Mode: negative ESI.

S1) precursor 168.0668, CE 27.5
(69.0347,50) "C4H5O- (C4H5NO2 lost)" / (97.0297,46) "C5H5O2- (C3H5NO lost)" / (107.0379,40) / (108.0458,170) "C6H6NO- (C2H4O2 lost)" / (121.0536,83) / (122.0614,481) "C7H8NO- (CH2O2 lost)" / (125.0246,999) "C6H5O3- (C2H5N lost)" / (135.0331,35) / (138.0564,172) "C7H8NO2- (CH2O lost)" / (150.0562,607) "C8H8NO2- (H2O lost)" / (166.0512,165) / (168.0666,114) "C8H10NO3- precursor"
Interpretation: Ion formula C8H10NO3-; adduct and structure open. Class: Pyridines and derivatives.

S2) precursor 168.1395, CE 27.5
(58.0298,999) "C2H4NO- (C8H14 lost)" / (69.0346,32) / (123.0090,53) / (125.0246,399) / (132.8683,36) / (153.0069,251) / (168.1375,69)
Interpretation: C10H18NO-; most likely C10H19NO as [M-H]-. No structure assigned.

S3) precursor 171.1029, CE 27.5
(57.0345,43) "C3H5O- (C6H10O2 lost)" / (59.0137,16) / (69.0346,15) / (109.0661,52) "C7H9O- (C2H6O2 lost)" / (111.0817,445) "C7H11O- (C2H4O2 lost)" / (112.0851,21) / (125.0974,434) "C8H13O- (CH2O2 lost)" / (126.1008,15) / (127.0766,42) "C7H11O2- (C2H4O lost)" / (127.1132,20) "C8H15O- (CO2 lost)" / (171.1029,999) "C9H15O3- precursor"
Interpretation: Ion formula C9H15O3-; adduct and structure open.

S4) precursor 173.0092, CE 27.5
(57.0345,57) "C3H5O- (C3O5 lost)" / (67.0189,96) "C4H3O- (C2H2O5 lost)" / (73.0294,48) "C3H5O2- (C3O4 lost)" / (85.0296,169) "C4H5O2- (C2O4 lost)" / (93.0347,107) / (111.0089,999) "C5H3O3- (CH2O3 lost)"
Interpretation: C6H5O6-; most likely C6H6O6 as [M-H]-. No structure assigned. Class: Carboxylic acids and derivatives.
Possible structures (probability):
Aconitic acid, O=C(O)C=C(CC(=O)O)C(=O)O as [M-H]- (30%)
Citric acid, O=C(O)CC(O)(CC(=O)O)C(=O)O as [M-H-H2O]- (6%)
4-hydroxy-2,6-dioxooxane-4-carboxylic acid, O=C1CC(O)(C(=O)O)CC(=O)O1 as [M-H]- (in silico) (4%)
3,4-dihydroxyhexa-2,4-dienedioic acid, O=C(O)C=C(O)C(O)=CC(=O)O as [M-H]- (4%)
5-oxooxolane-2,3-dicarboxylic acid, O=C1CC(C(=O)O)C(C(=O)O)O1 as [M-H]- (4%)
other (52%)

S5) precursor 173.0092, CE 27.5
(57.0345,64) "C3H5O- (C3O5 lost)" / (67.0190,108) "C4H3O- (C2H2O5 lost)" / (85.0296,134) "C4H5O2- (C2O4 lost)" / (93.0347,52) / (111.0089,999) "C5H3O3- (CH2O3 lost)"
Interpretation: Ion formula C6H5O6-; adduct and structure open. Class: Carboxylic acids and derivatives.

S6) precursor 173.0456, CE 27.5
(55.0188,65) "C3H3O- (C4H6O4 lost)" / (57.0346,49) "C3H5O- (C4H4O4 lost)" / (67.0190,53) "C4H3O- (C3H6O4 lost)" / (71.0139,482) "C3H3O2- (C4H6O3 lost)" / (72.9932,41) "C2HO3- (C5H8O2 lost)" / (73.0295,515) "C3H5O2- (C4H4O3 lost)" / (81.0346,83) "C5H5O- (C2H4O4 lost)" / (83.0141,66) "C4H3O2- (C3H6O3 lost)" / (83.0503,212) "C5H7O- (C2H2O4 lost)" / (85.0295,162) "C4H5O2- (C3H4O3 lost)" / (93.0347,999) "C6H5O- (CH4O4 lost)" / (99.0088,229) "C4H3O3- (C3H6O2 lost)" / (99.0453,137) "C5H7O2- (C2H2O3 lost)" / (111.0089,412) "C5H3O3- (C2H6O2 lost)" / (111.0453,270) "C6H7O2- (CH2O3 lost)" / (112.9882,177) "C4HO4- (C3H8O lost)" / (124.9881,116) / (129.0197,49) "C5H5O4- (C2H4O lost)" / (137.0245,200) "C7H5O3- (2 H2O lost)" / (142.9987,308) "C5H3O5- (C2H6 lost)" / (155.0351,71) "C7H7O4- (H2O lost)" / (173.0455,92) "C7H9O5- precursor"
Interpretation: Ion formula C7H9O5-; adduct and structure open.

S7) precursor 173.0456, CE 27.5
(55.0188,53) "C3H3O- (C4H6O4 lost)" / (57.0344,31) / (65.0396,38) / (67.0189,32) / (71.0139,333) "C3H3O2- (C4H6O3 lost)" / (73.0295,530) "C3H5O2- (C4H4O3 lost)" / (81.0346,65) "C5H5O- (C2H4O4 lost)" / (83.0503,207) "C5H7O- (C2H2O4 lost)" / (85.0297,129) "C4H5O2- (C3H4O3 lost)" / (93.0347,999) "C6H5O- (CH4O4 lost)" / (99.0089,230) "C4H3O3- (C3H6O2 lost)" / (99.0453,139) "C5H7O2- (C2H2O3 lost)" / (111.0089,291) "C5H3O3- (C2H6O2 lost)" / (111.0453,312) "C6H7O2- (CH2O3 lost)" / (112.9880,82) "C4HO4- (C3H8O lost)" / (124.9881,91) / (129.0199,51) "C5H5O4- (C2H4O lost)" / (137.0246,220) "C7H5O3- (2 H2O lost)" / (142.9987,190) "C5H3O5- (C2H6 lost)" / (155.0349,68) "C7H7O4- (H2O lost)" / (173.0458,95) "C7H9O5- precursor"
Interpretation: Ion formula C7H9O5-; adduct and structure open.

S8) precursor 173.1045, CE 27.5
(131.0827,999) "C5H11N2O2- (CH2N2 lost)" / (173.1046,40) "C6H13N4O2- precursor"
Interpretation: C6H14N4O2, seen as [M-H]-; assigned to Arginine, NC(N)=NCCCC(N)C(=O)O. Class: Carboxylic acids and derivatives.
Possible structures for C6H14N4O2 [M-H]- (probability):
Arginine, NC(N)=NCCCC(N)C(=O)O (92%)
other (8%)

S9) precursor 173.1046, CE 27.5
(131.0828,999) "C5H11N2O2- (CH2N2 lost)" / (132.0864,33) / (173.1045,40) "C6H13N4O2- precursor"
Interpretation: C6H14N4O2, seen as [M-H]-; assigned to Arginine, NC(N)=NCCCC(N)C(=O)O. Class: Carboxylic acids and derivatives.
Possible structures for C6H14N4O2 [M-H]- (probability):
Arginine, NC(N)=NCCCC(N)C(=O)O (92%)
other (8%)

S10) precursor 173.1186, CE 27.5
(57.0345,18) / (67.0189,19) / (69.0345,21) / (71.0138,37) "C3H3O2- (C6H14O lost)" / (73.0295,251) "C3H5O2- (C6H12O lost)" / (81.0345,38) "C5H5O- (C4H12O2 lost)" / (83.0503,114) "C5H7O- (C4H10O2 lost)" / (85.0297,56) "C4H5O2- (C5H12O lost)" / (93.0347,597) "C6H5O- (C3H12O2 lost)" / (94.0380,21) / (99.0091,57) / (99.0453,79) "C5H7O2- (C4H10O lost)" / (109.0660,19) / (111.0453,150) "C6H7O2- (C3H10O lost)" / (111.0816,21) / (127.0764,48) "C7H11O2- (C2H6O lost)" / (127.1131,137) "C8H15O- (CH2O2 lost)" / (129.0196,27) / (137.0246,105) / (155.0349,38) / (155.1084,23) / (173.1184,999) "C9H17O3- precursor"
Interpretation: Ion formula C9H17O3-; adduct and structure open.

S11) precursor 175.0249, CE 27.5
(59.0138,321) "C2H3O2- (C4H4O4 lost)" / (71.0139,391) "C3H3O2- (C3H4O4 lost)" / (72.9932,41) "C2HO3- (C4H6O3 lost)" / (73.0294,35) "C3H5O2- (C3H2O4 lost)" / (84.0456,66) / (85.0297,31) "C4H5O2- (C2H2O4 lost)" / (87.0089,999) "C3H3O3- (C3H4O3 lost)" / (112.9882,32) "C4HO4- (C2H6O2 lost)" / (115.0039,953) "C4H3O4- (C2H4O2 lost)" / (128.0356,192) / (175.0250,207) "C6H7O6- precursor"
Interpretation: Level 2: Ascorbic acid | C6H8O6 | [M-H]- | O=C1OC(C(O)CO)C(O)=C1O The isomer OCC(O)c1oc(O)c(O)c1O fits about as well. Class: Organoheterocyclic compounds > Dihydrofurans.

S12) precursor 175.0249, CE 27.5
(59.0138,295) "C2H3O2- (C4H4O4 lost)" / (71.0139,392) "C3H3O2- (C3H4O4 lost)" / (72.9930,41) "C2HO3- (C4H6O3 lost)" / (73.0294,31) "C3H5O2- (C3H2O4 lost)" / (84.0455,33) / (87.0088,999) "C3H3O3- (C3H4O3 lost)" / (115.0038,984) "C4H3O4- (C2H4O2 lost)" / (128.0355,108) / (175.0248,182) "C6H7O6- precursor"
Interpretation: [M-H]- of Ascorbic acid (C6H8O6); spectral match. O=C1OC(C(O)CO)C(O)=C1O The spectrum does not separate it from OCC(O)c1oc(O)c(O)c1O. Compound class: Dihydrofurans.

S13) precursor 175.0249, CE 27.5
(59.0139,305) "C2H3O2- (C4H4O4 lost)" / (71.0139,333) "C3H3O2- (C3H4O4 lost)" / (72.9931,39) / (73.0295,116) "C3H5O2- (C3H2O4 lost)" / (85.0660,459) / (87.0089,881) "C3H3O3- (C3H4O3 lost)" / (101.0245,999) "C4H5O3- (C2H2O3 lost)" / (113.0610,215) / (115.0039,888) "C4H3O4- (C2H4O2 lost)" / (175.0251,181) "C6H7O6- precursor"
Interpretation: Ion formula C6H7O6-; adduct and structure open. Class: Dihydrofurans.

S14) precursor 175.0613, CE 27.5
(59.0139,46) "C2H3O2- acetate or sugar cross-ring ion" / (69.0908,53) / (85.0659,441) "C5H9O- (C2H2O4 lost)" / (113.0610,410) "C6H9O2- (CH2O3 lost)" / (115.0402,999) "C5H7O3- (C2H4O2 lost)" / (116.0434,31) / (131.0716,75) "C6H11O3- (CO2 lost)" / (157.0508,94) "C7H9O4- (H2O lost)" / (175.0613,419) "C7H11O5- precursor"
Interpretation: Putatively 2-Isopropylmalic acid (C7H12O5, [M-H]-): CC(C)C(O)(CC(=O)O)C(=O)O. (Fatty Acyls).

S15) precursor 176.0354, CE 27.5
(59.0138,8) / (71.0138,8) "C3H3O2- (C6H3NO lost)" / (92.0507,16) "C6H6N- (C3O3 lost)" / (93.0345,10) "C6H5O- (C3HNO2 lost)" / (105.0222,8) / (105.0345,21) "C7H5O- (C2HNO2 lost)" / (117.0347,13) "C8H5O- (CHNO2 lost)" / (118.0298,8) "C7H4NO- (C2H2O2 lost)" / (119.0378,6) / (119.0504,42) / (120.0456,72) "C7H6NO- (C2O2 lost)" / (121.0294,18) "C7H5O2- (C2HNO lost)" / (128.0357,8) / (132.0456,8) "C8H6NO- (CO2 lost)" / (133.0178,10) / (133.0297,23) "C8H5O2- (HNCO lost)" / (146.0251,8) / (147.0325,6) / (148.0406,141) "C8H6NO2- (CO lost)" / (149.0438,6) / (161.0122,48) / (176.0354,999) "C9H6NO3- precursor"
Interpretation: C9H6NO3-; most likely C9H7NO3 as [M-H]-. No structure assigned.
Possible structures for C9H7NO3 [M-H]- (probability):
7-hydroxy-4-methyl-1H-indole-2,3-dione, Cc1ccc(O)c2c1C(=O)C(=O)N2 (8%)
Cc1c(O)ccc2c1C(=O)C(=O)N2 (in silico) (6%)
Cc1cc2c(cc1O)C(=O)C(=O)N2 (in silico) (4%)
other (82%)

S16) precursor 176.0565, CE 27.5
(59.0139,56) "C2H3O2- (C4H7NO3 lost)" / (70.0299,93) "C3H4NO- (C3H6O4 lost)" / (72.0456,74) "C3H6NO- (C3H4O4 lost)" / (78.9592,69) / (84.0455,368) "C4H6NO- (C2H4O4 lost)" / (114.0561,151) "C5H8NO2- (CH2O3 lost)" / (128.0355,999) "C5H6NO3- (CH4O2 lost)" / (176.0562,74) "C6H10NO5- precursor"
Interpretation: C6H10NO5-; most likely C6H11NO5 as [M-H]-. No structure assigned. Class: Carboxylic acids and derivatives.

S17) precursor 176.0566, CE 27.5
(59.0138,53) "C2H3O2- (C4H7NO3 lost)" / (70.0299,82) "C3H4NO- (C3H6O4 lost)" / (72.0455,78) "C3H6NO- (C3H4O4 lost)" / (84.0456,364) "C4H6NO- (C2H4O4 lost)" / (114.0562,136) "C5H8NO2- (CH2O3 lost)" / (128.0356,999) "C5H6NO3- (CH4O2 lost)" / (129.0389,31) / (176.0565,100) "C6H10NO5- precursor"
Interpretation: C6H10NO5-; most likely C6H11NO5 as [M-H]-. No structure assigned. Class: Carboxylic acids and derivatives.

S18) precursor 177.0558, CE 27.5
(81.0346,40) "C5H5O- (C5H4O2 lost)" / (89.0398,208) "C7H5- (C3H4O3 lost)" / (93.0348,40) "C6H5O- (C4H4O2 lost)" / (105.0347,292) "C7H5O- (C3H4O2 lost)" / (117.0347,298) "C8H5O- (C2H4O2 lost)" / (119.0504,999) "C8H7O- (C2H2O2 lost)" / (120.0538,52) / (121.0297,274) "C7H5O2- (C3H4O lost)" / (133.0297,829) "C8H5O2- (C2H4O lost)" / (133.0656,68) "C9H9O- (CO2 lost)" / (134.0379,144) "C8H6O2-•" / (137.0246,50) "C7H5O3- (C3H4 lost)" / (149.0242,96) "C8H5O3- (C2H4 lost)" / (162.0323,60) / (177.0552,398) "C10H9O3- precursor"
Interpretation: Ion formula C10H9O3-; adduct and structure open. Class: Cinnamic acids and derivatives.

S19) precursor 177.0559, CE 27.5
(134.0376,52) / (162.0324,999) "C9H6O3-•" / (163.0355,45) / (177.0557,89) "C10H9O3- precursor"
Interpretation: C10H9O3-; most likely C10H10O3 as [M-H]-. No structure assigned.
Possible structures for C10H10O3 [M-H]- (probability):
Coniferyl aldehyde, COc1cc(C=CC=O)ccc1O (26%)
6-hydroxy-5-methoxy-2,3-dihydroinden-1-one, COc1cc2c(cc1O)C(=O)CC2 (5%)
3-(3-hydroxy-4-methoxyphenyl)prop-2-enal, COc1ccc(C=CC=O)cc1O (3%)
7-hydroxy-5-methoxy-2,3-dihydroinden-1-one, COc1cc(O)c2c(c1)CCC2=O (3%)
other (63%)

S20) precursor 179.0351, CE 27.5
(59.0138,79) "C2H3O2- (C7H4O2 lost)" / (71.0139,66) "C3H3O2- (C6H4O2 lost)" / (72.9931,31) / (75.0088,292) "C2H3O3- (C7H4O lost)" / (87.0089,77) "C3H3O3- (C6H4O lost)" / (134.0376,85) / (135.0454,999) "C8H7O2- (CO2 lost)" / (136.0486,47) / (143.0350,33) / (161.0455,47) / (179.0352,117) "C9H7O4- precursor"
Interpretation: C9H7O4-; most likely C9H8O4 as [M-H]-. No structure assigned. Class: Cinnamic acids and derivatives.
Possible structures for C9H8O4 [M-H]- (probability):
Caffeic acid, O=C(O)C=Cc1ccc(O)c(O)c1 (21%)
2,5-Dihydroxycinnamic acid, O=C(O)C=Cc1cc(O)ccc1O (9%)
2,3-Dihydroxycinnamic acid, O=C(O)C=Cc1cccc(O)c1O (6%)
3,5-Dihydroxycinnamic acid, O=C(O)C=Cc1cc(O)cc(O)c1 (5%)
other (59%)

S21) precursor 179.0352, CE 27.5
(63.0242,44) / (71.0138,31) / (87.0090,71) / (107.0139,56) / (107.0505,52) "C7H7O- (C2O3 lost)" / (134.0376,244) "C8H6O2-•" / (135.0454,999) "C8H7O2- (CO2 lost)" / (136.0484,37) / (151.0035,60) / (161.0460,42) / (179.0352,91) "C9H7O4- precursor"
Interpretation: Formula C9H8O4, ion [M-H]-. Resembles Caffeic acid (C(=O)(O)C=Cc1ccc(O)c(O)c1) but not peak for peak; possibly an isomer. Class: Phenylpropanoids and polyketides / Cinnamic acids and derivatives.

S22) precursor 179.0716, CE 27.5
(136.0531,116) "C8H8O2-•" / (164.0481,999) "C9H8O3-•" / (165.0513,51) / (179.0714,104) "C10H11O3- precursor"
Interpretation: Ion formula C10H11O3-; adduct and structure open. Class: Phenols.

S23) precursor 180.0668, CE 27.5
(72.0092,451) "C2H2NO2- (C7H8O lost)" / (74.0247,45) "C2H4NO2- glycinate" / (93.0347,310) "C6H5O- (C3H5NO2 lost)" / (106.0426,31) / (119.0504,953) "C8H7O- (CH3NO2 lost)" / (120.0538,41) / (163.0403,999) "C9H7O3- (NH3 lost)" / (164.0439,55) / (180.0668,939) "C9H10NO3- precursor"
Interpretation: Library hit: Tyrosine; C9H11NO3; [M-H]-; NC(Cc1ccc(O)cc1)C(=O)O.

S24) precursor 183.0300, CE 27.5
(107.0141,300) / (111.0091,68) "C5H3O3- (C3H4O2 lost)" / (123.0092,65) / (124.0169,995) "C6H4O3-•" / (138.0325,260) "C7H6O3-•" / (139.0041,93) / (139.0404,268) "C7H7O3- (CO2 lost)" / (140.0116,54) / (153.0561,54) / (168.0066,999) "C7H4O5-•" / (168.0428,311) / (169.0104,39) / (170.0225,35) / (183.0302,390) "C8H7O5- precursor"
Interpretation: C8H7O5-; most likely C8H8O5 as [M-H]-. No structure assigned. Class: Benzene and substituted derivatives.
Possible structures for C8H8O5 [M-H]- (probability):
2,3-dihydroxy-6-methoxybenzoic acid, COc1ccc(O)c(O)c1C(=O)O (13%)
other (87%)

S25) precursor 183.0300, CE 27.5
(65.0031,9) / (67.0188,7) / (68.9984,5) / (70.0591,10) / (70.0630,10) / (71.0139,9) / (72.9931,11) / (82.0060,8) / (83.0136,12) / (99.0091,6) / (110.0011,21) / (111.0089,78) "C5H3O3- (C3H4O2 lost)" / (123.0086,14) / (124.0166,92) "C6H4O3-•" / (127.0039,33) "C5H3O4- (C3H4O lost)" / (136.9882,51) / (139.0039,79) / (140.0117,137) "C6H4O4-•" / (154.9989,13) / (168.0066,154) "C7H4O5-•" / (169.0101,7) / (183.0300,999) "C8H7O5- precursor"
Interpretation: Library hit: Methylgallate; C8H8O5; [M-H]-; COC(=O)c1cc(O)c(O)c(O)c1. Belongs to Benzenoids / Benzene and substituted derivatives.

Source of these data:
Source given for the study: Persicaria chinensis
MS platform: Q Exactive
Data set: Reference metabolome of Persicaria chinensis, several tissues, redundant spectra removed
